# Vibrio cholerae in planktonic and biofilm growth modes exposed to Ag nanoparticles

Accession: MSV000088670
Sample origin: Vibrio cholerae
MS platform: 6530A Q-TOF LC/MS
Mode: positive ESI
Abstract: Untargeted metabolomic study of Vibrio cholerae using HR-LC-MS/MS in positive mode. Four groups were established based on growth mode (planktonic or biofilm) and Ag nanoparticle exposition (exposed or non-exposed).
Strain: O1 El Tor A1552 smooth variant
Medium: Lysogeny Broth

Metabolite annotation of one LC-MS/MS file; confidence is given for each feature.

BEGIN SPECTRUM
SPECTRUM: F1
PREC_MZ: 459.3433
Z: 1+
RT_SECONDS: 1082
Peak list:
57.070 <0.39> C4H9+;
59.046 <0.06>;
67.053 <0.06>;
83.086 <0.14> C6H11+;
87.046 <0.06>;
93.069 <0.11> C7H9+;
101.058 <0.05>;
107.084 <0.25> C8H11+;
128.109 <0.16>;
149.130 <0.25>;
159.117 <0.09> C12H15+;
166.157 <0.18>;
167.137 <0.09>;
177.117 <0.08>;
184.167 <0.30>;
194.155 <1.00> C12H20NO+;
195.138 <0.08> C12H19O2+;
212.166 <0.95>
END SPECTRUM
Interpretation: The ion is C24H47N2O6+. This ion alone may not settle the call. Confidence 0.94.

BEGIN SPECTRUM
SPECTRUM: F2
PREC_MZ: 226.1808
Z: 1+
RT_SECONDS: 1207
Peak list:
55.055 <0.18> C4H7+;
57.070 <0.26> C4H9+;
67.054 <0.16> C5H7+;
69.070 <0.55> C5H9+;
79.054 <0.21> C6H7+;
81.070 <0.55> C6H9+;
83.085 <1.00> C6H11+;
93.070 <0.21> C7H9+;
95.085 <0.53> C7H11+;
97.064 <0.23> C6H9O+;
97.099 <0.32>;
107.084 <0.34>;
111.084 <0.20>;
121.099 <0.15>;
124.111 <0.16> C8H14N+;
163.148 <0.40> C12H19+ loss of CH5NO2;
173.134 <0.20>;
180.174 <0.68> C12H22N+ loss of CH2O2
END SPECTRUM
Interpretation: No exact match. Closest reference: FA 13:1;O2 ([M+H-H2O]+ 227.1642), shifted by -0.9840 (+HN -O). That gives C13H24NO2+. Suggests O replaced by NH (such as acid to amide). The scaffold is a hypothesis.

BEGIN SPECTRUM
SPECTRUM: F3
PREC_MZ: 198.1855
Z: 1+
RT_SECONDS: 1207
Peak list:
55.018 <0.11> C3H3O+;
55.053 <0.17> C4H7+;
56.059 <0.15>;
57.070 <0.35> C4H9+;
69.070 <0.70> C5H9+;
72.078 <0.21>;
83.085 <1.00> C6H11+;
84.080 <0.12> C5H10N+;
85.064 <0.18> C5H9O+;
93.067 <0.21>;
95.088 <0.30>;
96.077 <0.18>;
97.064 <0.15> C6H9O+;
107.085 <0.46> C8H11+ loss of C4H13NO;
114.090 <0.30>;
156.174 <0.14> C10H22N+ loss of C2H2O;
163.143 <0.70>;
198.185 <0.15> C12H24NO+ (precursor)
END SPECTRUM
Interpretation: The ion is C12H24NO+. Confidence 1.00.

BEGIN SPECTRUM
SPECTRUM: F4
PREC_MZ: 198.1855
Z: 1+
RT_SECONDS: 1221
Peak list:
55.054 <1.00> C4H7+;
57.065 <0.37>;
71.085 <0.33> C5H11+;
72.046 <0.18>;
79.054 <0.24> C6H7+;
81.072 <0.17>;
83.086 <0.44> C6H11+;
86.063 <0.10>;
93.068 <0.10>;
97.104 <0.71>;
100.069 <0.11>;
107.080 <0.10>;
111.083 <0.29>;
125.087 <0.10>;
139.151 <0.15>;
163.147 <0.49> C12H19+ loss of H2O + NH3;
181.162 <0.28>;
198.182 <0.36>
END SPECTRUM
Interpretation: The ion is C12H24NO+. Confidence 0.99.

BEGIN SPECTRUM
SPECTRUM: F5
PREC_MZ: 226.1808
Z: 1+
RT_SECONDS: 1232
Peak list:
55.017 <0.16> C3H3O+;
55.054 <0.64> C4H7+;
57.070 <0.18> C4H9+;
58.069 <0.21>;
66.046 <0.29>;
69.068 <0.21>;
71.046 <0.17>;
81.070 <0.51> C6H9+;
83.084 <0.91>;
95.083 <0.72>;
97.100 <0.24> C7H13+;
105.067 <0.30>;
114.093 <0.32>;
121.101 <0.77> C9H13+;
131.084 <0.29> C10H11+ loss of C3H13NO2;
180.175 <1.00> C12H22N+ loss of CH2O2;
181.154 <0.20>;
208.169 <0.18> C13H22NO+ loss of H2O
END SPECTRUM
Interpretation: The ion is C13H24NO2+. Confidence 1.00.

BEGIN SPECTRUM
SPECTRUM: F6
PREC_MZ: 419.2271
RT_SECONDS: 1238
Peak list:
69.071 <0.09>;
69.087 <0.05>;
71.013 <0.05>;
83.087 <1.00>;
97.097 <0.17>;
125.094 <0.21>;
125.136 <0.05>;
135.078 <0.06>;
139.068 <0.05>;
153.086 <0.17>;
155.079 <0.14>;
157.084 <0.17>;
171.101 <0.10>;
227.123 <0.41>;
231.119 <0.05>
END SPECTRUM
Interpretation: No annotation.

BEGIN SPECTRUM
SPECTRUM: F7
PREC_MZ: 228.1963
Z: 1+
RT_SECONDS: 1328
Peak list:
55.052 <0.21>;
67.054 <0.56> C5H7+;
69.069 <0.33> C5H9+;
79.050 <0.20>;
81.069 <0.33> C6H9+;
83.050 <0.13>;
83.086 <0.32> C6H11+;
93.069 <0.08> C7H9+;
95.086 <1.00> C7H11+;
97.067 <0.08>;
97.098 <0.14>;
99.081 <0.24>;
107.083 <0.09>;
109.101 <0.19> C8H13+;
111.077 <0.17>;
123.120 <0.11>;
151.143 <0.15>;
175.147 <0.10> C13H19+ loss of 2 H2O + NH3
END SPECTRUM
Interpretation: The ion is C13H26NO2+. Confidence 1.00.

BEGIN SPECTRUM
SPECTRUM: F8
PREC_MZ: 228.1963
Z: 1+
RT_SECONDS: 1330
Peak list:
55.054 <0.29> C4H7+;
57.039 <0.08>;
57.069 <0.17> C4H9+;
67.056 <0.34>;
69.071 <0.48> C5H9+;
79.055 <0.15> C6H7+;
81.069 <0.61> C6H9+;
83.086 <0.37> C6H11+;
93.068 <0.21>;
95.085 <1.00> C7H11+;
97.100 <0.15>;
109.100 <0.18> C8H13+;
111.084 <0.11>;
119.084 <0.25>;
125.093 <0.20>;
133.100 <0.21> C10H13+ loss of C3H13NO2;
175.145 <0.42>;
181.153 <0.10>
END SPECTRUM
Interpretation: The ion is C13H26NO2+. Confidence 1.00.

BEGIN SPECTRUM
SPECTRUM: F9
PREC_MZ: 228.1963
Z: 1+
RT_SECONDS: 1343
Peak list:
55.054 <0.37> C4H7+;
57.071 <0.16>;
67.053 <0.20> C5H7+;
69.072 <0.14>;
71.083 <0.13>;
79.053 <0.18>;
81.070 <0.62> C6H9+;
83.084 <0.30> C6H11+;
93.069 <0.18> C7H9+;
95.085 <1.00> C7H11+;
97.101 <0.11> C7H13+;
105.064 <0.09>;
109.101 <0.29> C8H13+;
111.115 <0.08> C8H15+;
119.083 <0.09>;
121.096 <0.08>;
133.101 <0.09> C10H13+ loss of C3H13NO2;
137.087 <0.09>
END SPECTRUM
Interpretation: The ion is C13H26NO2+. Confidence 1.00.

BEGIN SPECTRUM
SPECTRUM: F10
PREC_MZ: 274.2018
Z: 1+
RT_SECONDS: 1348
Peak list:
57.069 <0.13> C4H9+;
71.047 <0.09>;
76.039 <1.00> C2H6NO2+;
79.054 <0.05> C6H7+;
83.086 <0.08> C6H11+;
85.066 <0.11> C5H9O+;
95.083 <0.07>;
107.078 <0.13>;
115.073 <0.05>;
125.090 <0.04>;
215.081 <0.03>
END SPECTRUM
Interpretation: Ion C14H28NO4+, likely [M+H]+ of C14H27NO4; structure open. Confidence 0.92.

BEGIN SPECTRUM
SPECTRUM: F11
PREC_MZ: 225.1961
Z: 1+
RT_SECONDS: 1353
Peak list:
57.070 <0.08> C4H9+;
79.053 <0.05> C6H7+;
81.068 <0.07>;
94.060 <0.06>;
97.096 <0.17>;
107.084 <0.23> C8H11+;
110.089 <0.12>;
121.103 <0.06>;
124.112 <0.06> C8H14N+;
135.117 <0.10> C10H15+ loss of C3H10N2O;
163.148 <0.10> C12H19+ loss of CH6N2O;
180.175 <1.00> C12H22N+ loss of CH3NO;
190.163 <0.04>;
193.161 <0.04>;
208.172 <0.07>
END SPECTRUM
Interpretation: The ion is C13H25N2O+. Confidence 0.99.

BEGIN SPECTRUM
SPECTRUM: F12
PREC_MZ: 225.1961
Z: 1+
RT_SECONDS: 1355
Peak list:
55.053 <0.04> C4H7+;
67.051 <0.07>;
69.070 <0.03>;
79.052 <0.06>;
81.066 <0.04>;
91.047 <0.19>;
94.065 <0.06> C6H8N+;
98.095 <0.09> C6H12N+;
109.064 <0.08> C7H9O+;
123.118 <0.11> C9H15+;
180.175 <1.00> C12H22N+ loss of CH3NO;
181.145 <0.04>;
208.166 <0.09>
END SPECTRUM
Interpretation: Ion C13H25N2O+, likely [M+H]+ of C13H24N2O; structure open. Confidence 0.87.

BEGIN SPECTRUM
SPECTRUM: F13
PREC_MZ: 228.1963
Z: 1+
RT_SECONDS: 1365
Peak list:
55.053 <0.20> C4H7+;
57.071 <0.15>;
67.054 <0.58> C5H7+;
69.068 <0.32> C5H9+;
71.052 <0.06>;
81.072 <0.21>;
83.086 <0.32> C6H11+;
91.051 <0.06>;
95.085 <1.00> C7H11+;
97.101 <0.09> C7H13+;
109.102 <0.20> C8H13+;
111.079 <0.07> C7H11O+;
119.085 <0.20> C9H11+;
123.116 <0.09> C9H15+;
125.084 <0.08>;
133.101 <0.10> C10H13+ loss of C3H13NO2;
147.118 <0.19>;
175.148 <0.21> C13H19+ loss of 2 H2O + NH3
END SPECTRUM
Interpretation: The ion is C13H26NO2+. Confidence 1.00.

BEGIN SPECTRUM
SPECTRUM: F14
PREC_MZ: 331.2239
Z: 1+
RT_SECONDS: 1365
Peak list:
55.018 <0.04>;
55.053 <0.04> C4H7+;
59.060 <0.05> C2H7N2+;
73.065 <0.04> C4H9O+;
76.038 <1.00> C2H6NO2+;
79.059 <0.04>;
83.090 <0.05>;
87.055 <0.13> C3H7N2O+;
88.034 <0.06>;
93.069 <0.02>;
95.041 <0.03>;
97.100 <0.06>;
115.055 <0.07> C9H7+;
121.096 <0.03>;
133.059 <0.39>;
181.156 <0.15>;
223.194 <0.01>;
285.119 <0.02>
END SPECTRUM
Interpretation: Ion C16H31N2O5+, likely [M+H]+ of C16H30N2O5; structure open. Confidence 0.96.
Possible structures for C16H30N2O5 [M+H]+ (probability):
CCCCCCCCCC(O)CC(=O)NCC(=O)NCC(=O)O (in silico): 0.20
something else: 0.80

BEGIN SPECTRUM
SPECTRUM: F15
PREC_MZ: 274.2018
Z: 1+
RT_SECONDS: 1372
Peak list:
55.054 <0.23> C4H7+;
57.069 <0.12> C4H9+;
69.071 <0.10>;
76.039 <1.00> C2H6NO2+;
81.069 <0.29> C6H9+;
83.085 <0.36> C6H11+;
93.071 <0.07>;
97.100 <0.25>;
121.105 <0.05>;
135.111 <0.07>;
163.152 <0.03>;
181.159 <0.07> C12H21O+ loss of C2H7NO3
END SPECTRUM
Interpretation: Ion C14H28NO4+, likely [M+H]+ of C14H27NO4; structure open. Likely class: Carboxylic acids and derivatives. Confidence 0.96.

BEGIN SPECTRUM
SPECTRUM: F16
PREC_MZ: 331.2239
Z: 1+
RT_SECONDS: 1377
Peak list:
55.012 <0.03>;
55.056 <0.02>;
57.067 <0.02>;
69.069 <0.02>;
69.083 <0.01>;
76.040 <1.00> C2H6NO2+;
83.085 <0.02>;
87.055 <0.22> C3H7N2O+;
95.088 <0.04>;
97.103 <0.04>;
114.957 <0.01>;
115.055 <0.02>;
133.061 <0.19> C4H9N2O3+;
135.113 <0.02>;
181.161 <0.12>;
238.183 <0.05>
END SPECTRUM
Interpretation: Ion C16H31N2O5+, likely [M+H]+ of C16H30N2O5; structure open. Confidence 0.98.
Possible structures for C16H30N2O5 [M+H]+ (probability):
CCCCCCCCCC(O)CC(=O)NCC(=O)NCC(=O)O (in silico): 0.20
something else: 0.80

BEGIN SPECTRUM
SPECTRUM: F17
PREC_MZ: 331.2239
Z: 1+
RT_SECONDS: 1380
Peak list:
69.064 <0.03>;
76.039 <1.00> C2H6NO2+;
81.064 <0.07>;
83.084 <0.24>;
87.055 <0.10> C3H7N2O+;
95.085 <0.18> C7H11+;
133.060 <0.41> C4H9N2O3+;
133.134 <0.03>;
181.159 <0.12> C12H21O+;
210.180 <0.06>
END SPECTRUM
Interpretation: Ion C16H31N2O5+, likely [M+H]+ of C16H30N2O5; structure open. Confidence 0.97.
Possible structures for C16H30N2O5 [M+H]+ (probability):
CCCCCCCCCC(O)CC(=O)NCC(=O)NCC(=O)O (in silico): 0.20
something else: 0.80

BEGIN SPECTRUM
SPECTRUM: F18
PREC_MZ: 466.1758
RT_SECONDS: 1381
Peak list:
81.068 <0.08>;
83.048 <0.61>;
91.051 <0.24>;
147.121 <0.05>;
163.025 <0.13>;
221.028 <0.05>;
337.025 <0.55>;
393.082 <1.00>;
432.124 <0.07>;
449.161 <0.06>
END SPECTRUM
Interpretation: Unknown.

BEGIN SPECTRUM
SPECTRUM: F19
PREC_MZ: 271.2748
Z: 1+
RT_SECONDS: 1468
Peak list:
57.070 <0.08> C4H9+;
67.052 <0.07>;
69.064 <0.14>;
70.064 <0.07> C4H8N+;
83.085 <0.16> C6H11+;
86.094 <0.12>;
95.085 <0.06> C7H11+;
109.097 <0.10>;
121.097 <0.16>;
152.136 <0.09>;
166.150 <0.05>;
191.188 <0.05>;
208.209 <0.11>;
212.181 <0.04>;
226.212 <0.07>;
240.232 <1.00> C15H30NO+ loss of CH5N;
254.251 <0.22>
END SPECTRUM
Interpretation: Ion C16H35N2O+, likely [M+H]+ of C16H34N2O; structure open. Confidence 0.94.

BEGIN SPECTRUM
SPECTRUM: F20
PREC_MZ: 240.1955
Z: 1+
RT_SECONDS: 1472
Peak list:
57.069 <0.08> C4H9+;
67.051 <0.27>;
69.036 <0.07>;
69.070 <0.06> C5H9+;
71.085 <0.12> C5H11+;
77.035 <0.20>;
79.053 <0.17> C6H7+;
81.069 <0.45> C6H9+;
93.069 <0.21> C7H9+;
95.085 <1.00> C7H11+;
97.067 <0.12>;
107.081 <0.21>;
109.102 <0.28> C8H13+;
111.079 <0.12> C7H11O+;
121.102 <0.36>;
135.115 <0.29>;
138.126 <0.09>;
161.127 <0.05>
END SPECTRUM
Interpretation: The ion is C14H26NO2+. Confidence 1.00.

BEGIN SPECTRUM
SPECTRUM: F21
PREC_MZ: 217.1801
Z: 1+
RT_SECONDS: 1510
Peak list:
55.053 <0.11> C4H7+;
59.050 <0.10>;
69.070 <1.00> C5H9+;
71.044 <0.07>;
71.081 <0.06>;
111.116 <0.32> C8H15+
END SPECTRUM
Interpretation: Ion C12H25O3+, likely [M+H]+ of C12H24O3; structure open. Confidence 0.94.
Possible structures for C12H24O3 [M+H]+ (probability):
CC(C)C(=O)OCC(C)(C)C(O)C(C)C: 0.28
(1-hydroxy-2,2,4-trimethylpentan-3-yl) 2-methylpropanoate, CC(C)C(=O)OC(C(C)C)C(C)(C)CO: 0.07
3-hydroxy-2,4,4-trimethylpentyl 2-methylpropanoate, CC(C)C(=O)OCC(C)C(O)C(C)(C)C: 0.03
CC(C)C(=O)OC(C(C)CO)C(C)(C)C: 0.03
something else: 0.59

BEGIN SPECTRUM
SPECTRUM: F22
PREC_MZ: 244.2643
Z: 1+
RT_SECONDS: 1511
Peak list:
55.052 <0.07>;
57.070 <0.59> C4H9+;
62.060 <0.42> C2H8NO+;
71.085 <0.23> C5H11+;
85.102 <0.18> C6H13+;
180.174 <0.03>;
226.241 <0.02>;
244.264 <1.00> C15H34NO+ (precursor)
END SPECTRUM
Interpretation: Ion C15H34NO+, likely [M+H]+ of C15H33NO; structure open. Confidence 0.99.
Possible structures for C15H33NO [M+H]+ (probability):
2-(tridecan-2-ylamino)ethanol, CCCCCCCCCCCC(C)NCCO: 0.16
something else: 0.84

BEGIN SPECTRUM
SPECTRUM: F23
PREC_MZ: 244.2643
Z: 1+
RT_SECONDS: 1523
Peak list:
55.053 <0.01>;
57.070 <1.00> C4H9+;
58.064 <0.06> C3H8N+;
62.061 <0.37> C2H8NO+;
71.084 <0.20> C5H11+;
85.101 <0.22> C6H13+;
226.256 <0.04>;
226.899 <0.01>;
244.263 <0.95> C15H34NO+ (precursor)
END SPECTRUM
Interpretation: Ion C15H34NO+, likely [M+H]+ of C15H33NO; structure open. Confidence 0.98.
Possible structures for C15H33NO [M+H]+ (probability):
2-(tridecan-2-ylamino)ethanol, CCCCCCCCCCCC(C)NCCO: 0.16
something else: 0.84

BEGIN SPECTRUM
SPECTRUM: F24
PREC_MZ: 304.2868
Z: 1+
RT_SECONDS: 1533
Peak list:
55.050 <0.04>;
56.050 <0.74> C3H6N+;
57.070 <0.24> C4H9+;
58.066 <0.37> C3H8N+;
71.084 <0.22> C5H11+;
74.060 <0.43> C3H8NO+;
85.100 <0.11> C6H13+;
88.077 <0.57>;
104.066 <0.04>;
106.087 <0.06> C4H12NO2+;
118.084 <0.10>;
118.120 <0.02>;
122.080 <0.65> C4H12NO3+;
224.240 <0.03>;
256.262 <0.80> C16H34NO+ loss of CH4O2;
260.254 <0.07>;
286.277 <0.15>;
304.286 <1.00> C17H38NO3+ (precursor)
END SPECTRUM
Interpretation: The ion is C17H38NO3+. Confidence 0.98.
Possible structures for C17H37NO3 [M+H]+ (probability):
N,N-bis(2-hydroxyethyl)tridecan-1-amine oxide, CCCCCCCCCCCCC[N+]([O-])(CCO)CCO: 0.52
something else: 0.48

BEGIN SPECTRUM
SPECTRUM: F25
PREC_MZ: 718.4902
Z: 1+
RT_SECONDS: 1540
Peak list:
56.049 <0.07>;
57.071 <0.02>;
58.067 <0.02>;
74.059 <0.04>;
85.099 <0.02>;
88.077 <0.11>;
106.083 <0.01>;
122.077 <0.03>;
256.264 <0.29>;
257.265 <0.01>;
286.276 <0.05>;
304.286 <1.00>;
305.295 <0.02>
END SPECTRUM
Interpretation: Unknown.

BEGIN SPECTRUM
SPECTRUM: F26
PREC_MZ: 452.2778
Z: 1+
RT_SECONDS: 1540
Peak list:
57.032 <0.38> C3H5O+;
57.068 <0.23>;
69.069 <1.00> C5H9+;
81.070 <0.39> C6H9+;
83.084 <0.52>;
85.064 <0.29> C5H9O+;
85.097 <0.28>;
89.061 <0.16>;
93.070 <0.18> C7H9+;
94.077 <0.20>;
97.102 <0.57> C7H13+;
111.119 <0.23>;
113.096 <0.15> C7H13O+;
121.099 <0.36>;
153.123 <0.13>;
219.208 <0.26>;
280.263 <0.26> C18H34NO+;
311.260 <0.60>
END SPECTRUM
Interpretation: [M+H]+ of LPE 16:1, C21H42NO7P (rule-based lipid annotation). Double-bond position and branching are not determined.

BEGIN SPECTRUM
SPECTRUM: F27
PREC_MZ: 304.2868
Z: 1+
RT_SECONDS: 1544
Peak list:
56.049 <0.11> C3H6N+;
57.070 <0.14> C4H9+;
58.065 <0.07> C3H8N+;
60.043 <0.04> C2H6NO+;
68.048 <0.02>;
71.086 <0.10> C5H11+;
74.060 <0.19> C3H8NO+;
86.058 <0.06>;
88.076 <0.23> C4H10NO+;
104.070 <0.02>;
118.084 <0.06>;
122.080 <0.17> C4H12NO3+;
224.231 <0.01>;
242.253 <0.01>;
256.264 <1.00> C16H34NO+ loss of CH4O2;
257.260 <0.01>;
286.274 <0.05> C17H36NO2+ loss of H2O;
304.286 <0.89> C17H38NO3+ (precursor)
END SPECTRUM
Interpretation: The ion is C17H38NO3+. Confidence 0.98.
Possible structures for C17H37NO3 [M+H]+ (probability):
N,N-bis(2-hydroxyethyl)tridecan-1-amine oxide, CCCCCCCCCCCCC[N+]([O-])(CCO)CCO: 0.52
something else: 0.48

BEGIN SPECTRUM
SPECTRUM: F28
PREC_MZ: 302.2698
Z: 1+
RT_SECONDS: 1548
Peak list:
55.055 <0.07> C4H7+;
57.069 <0.25> C4H9+;
62.056 <0.04>;
70.062 <0.07>;
71.081 <0.09>;
73.028 <0.06> C3H5O2+;
85.100 <0.08> C6H13+;
88.077 <1.00> C4H10NO+;
102.052 <0.28>;
106.085 <0.44> C4H12NO2+;
116.071 <0.07>;
224.233 <0.05>;
227.998 <0.04>;
240.228 <0.03>;
241.215 <0.31> C15H29O2+ loss of C2H7NO;
284.257 <0.08> C17H34NO2+ loss of H2O;
302.268 <0.23> C17H36NO3+ (precursor)
END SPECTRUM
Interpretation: Level 3: related to the [M+H]+ ion of Lauryl diethanolamide, CCCCCCCCCCCC(=O)N(CCO)CCO, with +CH2 (+14.0157 Da). Ion C17H36NO3+, neutral C17H35NO3. Reads as one more CH2 (methylated form or homolog). Treat the relationship as a lead only.

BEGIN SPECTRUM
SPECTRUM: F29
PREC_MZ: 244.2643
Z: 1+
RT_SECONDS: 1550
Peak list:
57.070 <0.18> C4H9+;
58.062 <0.07>;
62.060 <0.21> C2H8NO+;
71.084 <0.06>;
85.100 <0.03> C6H13+;
180.178 <0.01>;
208.168 <0.04>;
211.143 <0.01>;
226.252 <0.09> C15H32N+ loss of H2O;
226.907 <0.01>;
244.264 <1.00> C15H34NO+ (precursor)
END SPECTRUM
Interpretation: Ion C15H34NO+, likely [M+H]+ of C15H33NO; structure open. Confidence 0.95.
Possible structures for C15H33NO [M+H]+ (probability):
2-(tridecan-2-ylamino)ethanol, CCCCCCCCCCCC(C)NCCO: 0.15
something else: 0.85
